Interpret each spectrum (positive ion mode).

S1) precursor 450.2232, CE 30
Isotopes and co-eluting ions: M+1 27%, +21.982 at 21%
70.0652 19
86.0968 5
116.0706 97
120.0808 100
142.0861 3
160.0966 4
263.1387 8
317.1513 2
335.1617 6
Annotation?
Ion C22H32N3O7+, likely [M+H]+ of C22H31N3O7; structure open. Confidence 1.00. Retention 11.4 min.
Assigned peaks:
  70.0652 C4H8N+
  86.0968 C5H12N+
  116.0706 C5H10NO2+
  120.0808 C8H10N+
  160.0966 C7H14NO3+
  263.1387 C14H19N2O3+

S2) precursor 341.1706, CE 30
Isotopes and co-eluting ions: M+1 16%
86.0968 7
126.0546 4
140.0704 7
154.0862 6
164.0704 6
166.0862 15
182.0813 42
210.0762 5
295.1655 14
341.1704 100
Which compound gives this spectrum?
Ion formula C16H25N2O6+; adduct and structure open. Confidence 0.99. Retention 11.4 min.
Assigned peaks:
  86.0968 C5H12N+
  126.0546 C6H8NO2+
  140.0704 C7H10NO2+
  154.0862 C8H12NO2+
  164.0704 C9H10NO2+
  166.0862 C9H12NO2+
  182.0813 C9H12NO3+
  210.0762 C10H12NO4+
  295.1655 C15H23N2O4+
  341.1704 C16H25N2O6+ (precursor)

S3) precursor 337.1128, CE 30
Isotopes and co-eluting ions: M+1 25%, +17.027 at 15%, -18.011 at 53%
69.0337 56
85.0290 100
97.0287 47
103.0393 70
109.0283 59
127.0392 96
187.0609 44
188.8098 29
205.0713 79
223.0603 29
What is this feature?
Best ion formula, uncertain: C13H21O10+. Confidence 0.61. Retention 11.4 min.
Assigned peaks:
  69.0337 C4H5O+
  85.0290 C4H5O2+
  97.0287 C5H5O2+
  103.0393 C4H7O3+
  109.0283 C6H5O2+
  127.0392 C6H7O3+
  187.0609 C8H11O5+
  205.0713 C8H13O6+
  223.0603 C11H11O5+

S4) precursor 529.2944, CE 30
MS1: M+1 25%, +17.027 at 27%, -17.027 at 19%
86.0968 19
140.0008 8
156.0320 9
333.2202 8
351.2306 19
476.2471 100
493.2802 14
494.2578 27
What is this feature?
Ion formula C26H45N2O7S+; adduct and structure open. This ion alone may not settle the call. Confidence 0.90. Retention 11.4 min.
Assigned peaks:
  86.0968 C5H12N+
  140.0008 C2H6NO4S+
  333.2202 C16H33N2O3S+
  351.2306 C16H35N2O4S+
  476.2471 C26H38NO5S+
  494.2578 C26H40NO6S+

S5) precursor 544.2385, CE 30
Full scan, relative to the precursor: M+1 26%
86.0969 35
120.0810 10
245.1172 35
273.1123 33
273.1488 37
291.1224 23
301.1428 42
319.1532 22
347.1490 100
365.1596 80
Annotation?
Ion formula C25H38NO12+; adduct and structure open. Confidence 0.98. Retention 11.4 min.
Assigned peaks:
  245.1172 C15H17O3+
  273.1123 C16H17O4+
  273.1488 C17H21O3+
  291.1224 C16H19O5+
  301.1428 C18H21O4+
  319.1532 C18H23O5+
  347.1490 C19H23O6+
  365.1596 C19H25O7+

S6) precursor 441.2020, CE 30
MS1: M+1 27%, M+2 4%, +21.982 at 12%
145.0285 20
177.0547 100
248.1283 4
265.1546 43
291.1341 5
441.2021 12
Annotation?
[M+H]+ of C24H28N2O6. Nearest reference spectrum Diferuloyl putrescine, COc1cc(C=CC(=O)NCCCCNC(=O)C=Cc2ccc(O)c(OC)c2)ccc1O; the fit is partial, so an isomer is as likely. Retention 11.4 min.
Assigned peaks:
  145.0285 C9H5O2+
  177.0547 C10H9O3+
  248.1283 C14H18NO3+
  265.1546 C14H21N2O3+
  291.1341 C15H19N2O4+
  441.2021 C24H29N2O6+ (precursor)

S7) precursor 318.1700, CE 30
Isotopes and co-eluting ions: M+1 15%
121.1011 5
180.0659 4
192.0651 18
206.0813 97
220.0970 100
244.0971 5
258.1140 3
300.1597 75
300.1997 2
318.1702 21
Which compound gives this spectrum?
Ion formula C18H24NO4+; adduct and structure open. Confidence 0.99. Retention 11.4 min.
Assigned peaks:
  121.1011 C9H13+
  192.0651 C10H10NO3+
  206.0813 C11H12NO3+
  220.0970 C12H14NO3+
  244.0971 C14H14NO3+
  300.1597 C18H22NO3+
  318.1702 C18H24NO4+ (precursor)

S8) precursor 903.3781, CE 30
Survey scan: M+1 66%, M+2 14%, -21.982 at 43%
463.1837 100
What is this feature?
Ion formula C48H56N4NaO12+; adduct and structure open. This ion alone may not settle the call. Confidence 0.95. Retention 11.4 min.

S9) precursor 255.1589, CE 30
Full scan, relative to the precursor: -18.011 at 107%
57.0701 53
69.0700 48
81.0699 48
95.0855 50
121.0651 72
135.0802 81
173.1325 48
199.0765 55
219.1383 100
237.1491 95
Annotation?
Ion formula C14H23O4+; adduct and structure open. Confidence 0.99. Retention 11.4 min.
Assigned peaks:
  57.0701 C4H9+
  69.0700 C5H9+
  81.0699 C6H9+
  95.0855 C7H11+
  121.0651 C8H9O+
  135.0802 C9H11O+
  173.1325 C13H17+
  219.1383 C14H19O2+
  237.1491 C14H21O3+

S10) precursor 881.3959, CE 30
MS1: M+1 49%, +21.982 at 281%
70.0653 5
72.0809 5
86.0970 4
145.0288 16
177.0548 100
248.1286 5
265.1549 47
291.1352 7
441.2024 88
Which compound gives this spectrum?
Ion formula C48H57N4O12+; adduct and structure open. Class: Cinnamic acids and derivatives. Confidence 0.97. Retention 11.4 min.
Assigned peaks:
  70.0653 C4H8N+
  72.0809 C4H10N+
  145.0288 C9H5O2+
  177.0548 C10H9O3+
  248.1286 C14H18NO3+
  265.1549 C14H21N2O3+
  441.2024 C24H29N2O6+

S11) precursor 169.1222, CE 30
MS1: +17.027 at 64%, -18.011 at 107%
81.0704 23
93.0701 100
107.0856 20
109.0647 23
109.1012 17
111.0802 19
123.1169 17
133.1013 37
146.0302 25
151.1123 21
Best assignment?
Ion C10H17O2+, likely [M+H]+ of C10H16O2; structure open. Confidence 0.97. Retention 11.5 min.
Assigned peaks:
  81.0704 C6H9+
  93.0701 C7H9+
  107.0856 C8H11+
  109.0647 C7H9O+
  109.1012 C8H13+
  111.0802 C7H11O+
  123.1169 C9H15+
  133.1013 C10H13+
  151.1123 C10H15O+

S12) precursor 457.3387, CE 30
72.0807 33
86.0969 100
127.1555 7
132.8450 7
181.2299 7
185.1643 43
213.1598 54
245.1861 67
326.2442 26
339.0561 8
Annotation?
Ion C23H45N4O5+, likely [M+H]+ of C23H44N4O5; structure open. Confidence 0.96. Retention 11.5 min.
Assigned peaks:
  72.0807 C4H10N+
  86.0969 C5H12N+
  185.1643 C10H21N2O+
  213.1598 C11H21N2O2+
  245.1861 C12H25N2O3+
  326.2442 C17H32N3O3+

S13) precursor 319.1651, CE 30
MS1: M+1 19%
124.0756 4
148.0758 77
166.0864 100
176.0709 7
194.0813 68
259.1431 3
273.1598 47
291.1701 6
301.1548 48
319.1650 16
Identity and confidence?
Ion C17H23N2O4+, likely [M+H]+ of C17H22N2O4; structure open. Confidence 0.96. Retention 11.5 min.
Assigned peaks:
  124.0756 C7H10NO+
  148.0758 C9H10NO+
  166.0864 C9H12NO2+
  176.0709 C10H10NO2+
  194.0813 C10H12NO3+
  273.1598 C16H21N2O2+
  291.1701 C16H23N2O3+
  301.1548 C17H21N2O3+
  319.1650 C17H23N2O4+ (precursor)

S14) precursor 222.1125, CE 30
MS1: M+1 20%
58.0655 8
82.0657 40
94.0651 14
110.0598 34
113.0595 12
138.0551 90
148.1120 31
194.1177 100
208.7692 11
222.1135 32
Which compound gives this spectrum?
Ion C12H16NO3+, likely [M+H]+ of C12H15NO3; structure open. Confidence 0.79. Retention 11.5 min.
Assigned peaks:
  58.0655 C3H8N+
  82.0657 C5H8N+
  94.0651 C6H8N+
  110.0598 C6H8NO+
  113.0595 C6H9O2+
  138.0551 C7H8NO2+
  148.1120 C10H14N+
  194.1177 C11H16NO2+
  222.1135 C12H16NO3+ (precursor)
Possible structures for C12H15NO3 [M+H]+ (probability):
  CCC(C)C1C(=O)OCc2ccc(C=O)n21: 42%
  Cc1ccc(C=O)n1C1C(=O)OC(C)C1C (in silico): 3%
  other: 55%

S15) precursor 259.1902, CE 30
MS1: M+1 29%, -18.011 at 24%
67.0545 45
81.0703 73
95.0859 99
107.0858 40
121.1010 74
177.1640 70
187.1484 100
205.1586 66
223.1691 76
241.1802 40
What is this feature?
Ion C14H27O4+, likely [M+H]+ of C14H26O4; structure open. Confidence 0.87. Retention 11.6 min.
Assigned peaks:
  67.0545 C5H7+
  81.0703 C6H9+
  95.0859 C7H11+
  107.0858 C8H11+
  121.1010 C9H13+
  177.1640 C13H21+
  187.1484 C14H19+
  205.1586 C14H21O+
  223.1691 C14H23O2+
  241.1802 C14H25O3+

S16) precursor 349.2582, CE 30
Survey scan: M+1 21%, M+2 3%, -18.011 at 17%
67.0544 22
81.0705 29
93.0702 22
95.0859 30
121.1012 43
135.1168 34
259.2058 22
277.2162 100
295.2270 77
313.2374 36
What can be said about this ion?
Ion C18H37O6+, likely [M+H]+ of C18H36O6; structure open. Confidence 0.99. Retention 11.6 min.
Assigned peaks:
  67.0544 C5H7+
  81.0705 C6H9+
  93.0702 C7H9+
  95.0859 C7H11+
  121.1012 C9H13+
  135.1168 C10H15+
  259.2058 C18H27O+
  277.2162 C18H29O2+
  295.2270 C18H31O3+
  313.2374 C18H33O4+

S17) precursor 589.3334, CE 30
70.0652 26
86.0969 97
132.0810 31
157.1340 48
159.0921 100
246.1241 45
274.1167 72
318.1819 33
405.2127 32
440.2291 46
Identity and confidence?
Ion C29H45N6O7+, likely [M+H]+ of C29H44N6O7; structure open. Confidence 0.97. Retention 11.6 min.
Assigned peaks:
  70.0652 C4H8N+
  86.0969 C5H12N+
  132.0810 C9H10N+
  157.1340 C8H17N2O+
  159.0921 C10H11N2+
  246.1241 C13H16N3O2+
  318.1819 C17H24N3O3+
  405.2127 C20H29N4O5+
  440.2291 C23H30N5O4+

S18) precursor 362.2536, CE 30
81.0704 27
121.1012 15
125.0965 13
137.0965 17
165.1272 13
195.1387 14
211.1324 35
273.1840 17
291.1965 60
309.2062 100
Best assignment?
Ion C18H36NO6+, likely [M+NH4]+ of C18H32O6; structure open. Confidence 0.95. Retention 11.6 min.
Assigned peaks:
  81.0704 C6H9+
  121.1012 C9H13+
  125.0965 C8H13O+
  137.0965 C9H13O+
  165.1272 C11H17O+
  195.1387 C12H19O2+
  291.1965 C18H27O3+
  309.2062 C18H29O4+

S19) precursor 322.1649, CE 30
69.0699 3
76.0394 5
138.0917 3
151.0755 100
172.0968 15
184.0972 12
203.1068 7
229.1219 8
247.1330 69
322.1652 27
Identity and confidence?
Ion formula C17H24NO5+; adduct and structure open. Confidence 1.00. Retention 11.6 min.
Assigned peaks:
  76.0394 C2H6NO2+
  151.0755 C9H11O2+
  172.0968 C8H14NO3+
  184.0972 C9H14NO3+
  203.1068 C13H15O2+
  229.1219 C15H17O2+
  247.1330 C15H19O3+
  322.1652 C17H24NO5+ (precursor)

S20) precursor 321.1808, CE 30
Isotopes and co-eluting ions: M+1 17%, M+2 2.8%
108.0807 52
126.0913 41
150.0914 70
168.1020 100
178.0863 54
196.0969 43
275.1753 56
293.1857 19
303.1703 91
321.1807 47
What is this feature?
Ion C17H25N2O4+, likely [M+H]+ of C17H24N2O4; structure open. Confidence 0.92. Retention 11.7 min.
Assigned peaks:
  108.0807 C7H10N+
  126.0913 C7H12NO+
  150.0914 C9H12NO+
  168.1020 C9H14NO2+
  178.0863 C10H12NO2+
  196.0969 C10H14NO3+
  275.1753 C16H23N2O2+
  293.1857 C16H25N2O3+
  303.1703 C17H23N2O3+
  321.1807 C17H25N2O4+ (precursor)

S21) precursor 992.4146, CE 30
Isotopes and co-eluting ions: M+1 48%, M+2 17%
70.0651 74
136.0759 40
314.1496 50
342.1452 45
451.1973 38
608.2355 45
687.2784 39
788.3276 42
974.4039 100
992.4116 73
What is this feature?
C50H57N9O13, [M+H]+: Legumenin or an isomer (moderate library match). CC(C)C1NC(=O)C2NC(=O)C(Cc3ccc(O)cc3)NC(=O)C3CCCN3C(=O)C3CC(Oc4ccc(cc4)CC(NC1=O)C(=O)NC(C(C)O)C(=O)NC(C(=O)O)Cc1cn2c2ccccc12)C(=O)N3. Retention 11.7 min.
Assigned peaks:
  70.0651 C4H8N+
  136.0759 C8H10NO+
  314.1496 C17H20N3O3+
  342.1452 C18H20N3O4+
  974.4039 C50H56N9O12+
  992.4116 C50H58N9O13+ (precursor)

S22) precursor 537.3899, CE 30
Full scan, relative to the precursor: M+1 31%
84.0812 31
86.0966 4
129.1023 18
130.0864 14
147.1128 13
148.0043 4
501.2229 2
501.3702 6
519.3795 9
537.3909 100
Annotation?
Ion C30H53N2O6+, likely [M+H]+ of C30H52N2O6; structure open. Confidence 0.94. Retention 11.7 min.
Assigned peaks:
  84.0812 C5H10N+
  86.0966 C5H12N+
  129.1023 C6H13N2O+
  130.0864 C6H12NO2+
  147.1128 C6H15N2O2+
  501.3702 C30H49N2O4+
  519.3795 C30H51N2O5+
  537.3909 C30H53N2O6+ (precursor)
Possible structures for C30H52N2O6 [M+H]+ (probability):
  Lys-bMCA, CC(CCC(=O)NC(CCCCN)C(=O)O)C1CCC2C3C(O)C(O)C4CC(O)CCC4(C)C3CCC12C (in silico): 7%
  Lys-CA, CC(CCC(=O)NC(CCCCN)C(=O)O)C1CCC2C3C(O)CC4CC(O)CCC4(C)C3CC(O)C12C: 5%
  other: 88%

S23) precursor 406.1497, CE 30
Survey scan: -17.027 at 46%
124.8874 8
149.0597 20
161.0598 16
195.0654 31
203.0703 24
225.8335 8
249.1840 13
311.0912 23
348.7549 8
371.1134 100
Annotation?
Ion C20H24NO8+, likely [M+NH4]+ of C20H20O8; structure open. Confidence 0.94. Retention 11.8 min.
Assigned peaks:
  149.0597 C9H9O2+
  161.0598 C10H9O2+
  195.0654 C10H11O4+
  203.0703 C12H11O3+
  311.0912 C18H15O5+
  371.1134 C20H19O7+

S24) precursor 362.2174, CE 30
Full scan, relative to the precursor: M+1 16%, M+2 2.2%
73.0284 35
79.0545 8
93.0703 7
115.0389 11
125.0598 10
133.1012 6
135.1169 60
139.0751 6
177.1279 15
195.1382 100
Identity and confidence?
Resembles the [M+NH4]+ spectrum of 2-[2-[(Z)-pent-2-enyl]-3-[3,4,5-trihydroxy-6-(hydroxymethyl)oxan-2-yl]oxycyclopentyl]acetic acid (CCC=CCC1C(CC(=O)O)CCC1OC1OC(CO)C(O)C(O)C1O, m/z 392.2279); the precursor differs by -CH2O. Formula C17H28O7, [M+NH4]+. Treat the relationship as a lead only. Retention 11.8 min.
Assigned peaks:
  79.0545 C6H7+
  93.0703 C7H9+
  115.0389 C5H7O3+
  125.0598 C7H9O2+
  133.1012 C10H13+
  135.1169 C10H15+
  139.0751 C8H11O2+
  177.1279 C12H17O+
  195.1382 C12H19O2+

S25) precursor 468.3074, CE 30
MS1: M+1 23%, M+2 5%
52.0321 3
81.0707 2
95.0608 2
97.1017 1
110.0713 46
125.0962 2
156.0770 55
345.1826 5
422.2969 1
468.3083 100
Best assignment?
Ion C24H42N3O6+, likely [M+H]+ of C24H41N3O6; structure open. Confidence 0.96. Retention 11.8 min.
Assigned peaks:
  110.0713 C5H8N3+
  156.0770 C6H10N3O2+
  468.3083 C24H42N3O6+ (precursor)

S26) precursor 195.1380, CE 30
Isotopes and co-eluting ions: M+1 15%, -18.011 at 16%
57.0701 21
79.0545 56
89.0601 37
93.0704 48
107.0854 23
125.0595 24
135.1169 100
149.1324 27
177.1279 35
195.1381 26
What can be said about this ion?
Ion formula C12H19O2+; adduct and structure open. Confidence 1.00. Retention 11.8 min.
Assigned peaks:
  57.0701 C4H9+
  79.0545 C6H7+
  93.0704 C7H9+
  107.0854 C8H11+
  125.0595 C7H9O2+
  135.1169 C10H15+
  149.1324 C11H17+
  177.1279 C12H17O+
  195.1381 C12H19O2+ (precursor)

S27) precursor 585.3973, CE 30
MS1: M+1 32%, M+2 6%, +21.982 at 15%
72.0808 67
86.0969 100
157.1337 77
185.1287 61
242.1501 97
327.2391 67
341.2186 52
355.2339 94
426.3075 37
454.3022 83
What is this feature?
Ion C28H53N6O7+, likely [M+H]+ of C28H52N6O7; structure open. Confidence 0.99. Retention 11.8 min.
Assigned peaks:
  72.0808 C4H10N+
  86.0969 C5H12N+
  157.1337 C8H17N2O+
  185.1287 C9H17N2O2+
  242.1501 C11H20N3O3+
  327.2391 C16H31N4O3+
  341.2186 C16H29N4O4+
  355.2339 C17H31N4O4+
  426.3075 C21H40N5O4+
  454.3022 C22H40N5O5+

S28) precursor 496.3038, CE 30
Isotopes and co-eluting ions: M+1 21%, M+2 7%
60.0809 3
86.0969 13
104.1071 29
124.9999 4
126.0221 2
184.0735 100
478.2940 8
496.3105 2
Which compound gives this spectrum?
Lipid PC 15:0 (C23H46NO8P, [M+H]+); chains and positions are not fixed. Confidence 0.95. Retention 11.8 min.
Assigned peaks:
  86.0969 C5H12N+
  104.1071 C5H14NO+
  184.0735 C5H15NO4P+
  478.2940 C23H45NO7P+

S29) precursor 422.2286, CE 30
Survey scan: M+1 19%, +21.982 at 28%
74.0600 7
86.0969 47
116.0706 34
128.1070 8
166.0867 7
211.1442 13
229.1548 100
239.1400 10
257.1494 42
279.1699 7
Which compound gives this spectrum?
Ion C21H32N3O6+, likely [M+H]+ of C21H31N3O6; structure open. Confidence 0.94. Retention 11.8 min.
Assigned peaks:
  74.0600 C3H8NO+
  86.0969 C5H12N+
  116.0706 C5H10NO2+
  128.1070 C7H14NO+
  166.0867 C9H12NO2+
  211.1442 C11H19N2O2+
  229.1548 C11H21N2O3+
  239.1400 C12H19N2O3+
  257.1494 C12H21N2O4+
  279.1699 C15H23N2O3+

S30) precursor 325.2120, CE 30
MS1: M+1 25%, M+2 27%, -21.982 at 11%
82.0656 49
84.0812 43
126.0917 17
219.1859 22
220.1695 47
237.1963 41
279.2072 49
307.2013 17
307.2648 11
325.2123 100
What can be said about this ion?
Ion formula C17H29N2O4+; adduct and structure open. Class: Carboxylic acids and derivatives. Confidence 0.99. Retention 11.8 min.
Assigned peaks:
  82.0656 C5H8N+
  84.0812 C5H10N+
  126.0917 C7H12NO+
  219.1859 C14H23N2+
  220.1695 C14H22NO+
  237.1963 C14H25N2O+
  279.2072 C16H27N2O2+
  307.2013 C17H27N2O3+
  325.2123 C17H29N2O4+ (precursor)

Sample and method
Mass spectrometer: Thermo Q Exactive Orbitrap
Preparation in this study: Intestinal contents lysed in acetonitrile/methanol/ammonium bicarbonate, proteins precipitated with methanol, dried and reconstituted; RPLC positive mode on Hypersil Gold C18, Q Exactive HF Orbitrap, 30 min gradient.
Run type: pooled QC
Run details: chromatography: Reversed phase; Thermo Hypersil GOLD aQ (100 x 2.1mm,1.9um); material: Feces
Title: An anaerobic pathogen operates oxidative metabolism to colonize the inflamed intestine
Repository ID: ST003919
